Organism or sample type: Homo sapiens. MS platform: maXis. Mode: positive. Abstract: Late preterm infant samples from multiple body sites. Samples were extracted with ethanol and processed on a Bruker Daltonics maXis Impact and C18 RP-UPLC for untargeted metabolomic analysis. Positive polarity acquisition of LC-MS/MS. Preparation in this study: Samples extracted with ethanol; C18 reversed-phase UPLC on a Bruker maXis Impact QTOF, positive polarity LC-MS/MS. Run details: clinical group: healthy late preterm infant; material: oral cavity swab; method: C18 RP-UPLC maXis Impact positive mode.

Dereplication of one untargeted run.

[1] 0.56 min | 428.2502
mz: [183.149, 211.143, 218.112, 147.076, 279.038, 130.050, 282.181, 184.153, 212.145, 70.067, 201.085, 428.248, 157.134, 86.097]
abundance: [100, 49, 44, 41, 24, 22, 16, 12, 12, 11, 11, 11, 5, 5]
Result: Likely formula C19H33N5O6 ([M+H]+, ion C19H34N5O6+). Class: Polypeptides. Confidence 0.99.
Structure candidates for C19H33N5O6 [M+H]+, most likely first: CCC(C)C(NC(=O)C1CCCN1)C(=O)NC(C)C(=O)NC(CCC(N)=O)C(=O)O (in silico): 0.14; CC(C)CC(NC(=O)C1CCCN1)C(=O)NC(C)C(=O)NC(CCC(N)=O)C(=O)O (in silico): 0.06; not listed: 0.80
Annotated peaks: 86.097 C5H12N+; 130.050 C5H8NO3+; 147.076 C5H11N2O3+; 157.134 C8H17N2O+; 183.149 C10H19N2O+; 201.085 C6H11N5O3+•; 211.143 C11H19N2O2+; 282.181 C14H24N3O3+; 428.248 C19H34N5O6+ (precursor)

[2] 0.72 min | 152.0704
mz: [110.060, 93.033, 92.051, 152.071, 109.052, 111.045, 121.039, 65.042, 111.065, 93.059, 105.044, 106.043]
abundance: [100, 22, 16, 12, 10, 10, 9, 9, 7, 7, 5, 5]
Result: C8H9NO2, seen as [M+H]+; assigned to Acetaminophen, CC(=O)Nc1ccc(O)cc1. Confidence 0.95.
Structure candidates for C8H9NO2 [M+H]+, most likely first: Acetaminophen, CC(=O)Nc1ccc(O)cc1: 0.95; not listed: 0.05
Annotated peaks: 92.051 C6H6N+; 93.033 C6H5O+; 109.052 C6H7NO+•; 110.060 C6H8NO+; 111.045 C6H7O2+; 152.071 C8H10NO2+ (precursor)

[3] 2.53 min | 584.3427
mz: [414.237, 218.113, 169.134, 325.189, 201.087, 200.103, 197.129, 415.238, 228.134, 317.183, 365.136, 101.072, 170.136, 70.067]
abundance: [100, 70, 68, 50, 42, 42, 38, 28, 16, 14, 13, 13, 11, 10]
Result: Likely formula C26H45N7O8 ([M+H]+, ion C26H46N7O8+). Confidence 0.97.
Annotated peaks: 101.072 C4H9N2O+; 169.134 C9H17N2O+; 197.129 C10H17N2O2+; 200.103 C8H14N3O3+; 201.087 C8H13N2O4+; 218.113 C8H16N3O4+; 228.134 C10H18N3O3+; 317.183 C13H25N4O5+; 325.189 C15H25N4O4+; 365.136 C17H21N2O7+

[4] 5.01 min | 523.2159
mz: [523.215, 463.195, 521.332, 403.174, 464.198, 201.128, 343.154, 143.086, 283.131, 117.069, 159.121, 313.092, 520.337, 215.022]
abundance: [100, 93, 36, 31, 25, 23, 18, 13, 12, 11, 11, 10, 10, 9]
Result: Likely formula C24H36O11 ([M+Na]+, ion C24H36NaO11+). Confidence 0.94.
Annotated peaks: 143.086 C11H11+; 201.128 C14H17O+; 283.131 C16H20NaO3+; 313.092 C14H17O8+; 343.154 C18H24NaO5+; 463.195 C22H32NaO9+; 523.215 C24H36NaO11+ (precursor)

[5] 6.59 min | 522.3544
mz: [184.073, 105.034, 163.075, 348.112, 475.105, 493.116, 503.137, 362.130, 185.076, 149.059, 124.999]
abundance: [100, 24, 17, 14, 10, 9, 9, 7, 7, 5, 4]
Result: Ion formula C26H53NO7P+; adduct and structure open. Class: Glycerophospholipids. Confidence 0.99.
Annotated peaks: 105.034 C7H5O+; 124.999 C2H6O4P+; 149.059 C9H9O2+; 163.075 C10H11O2+; 184.073 C5H15NO4P+
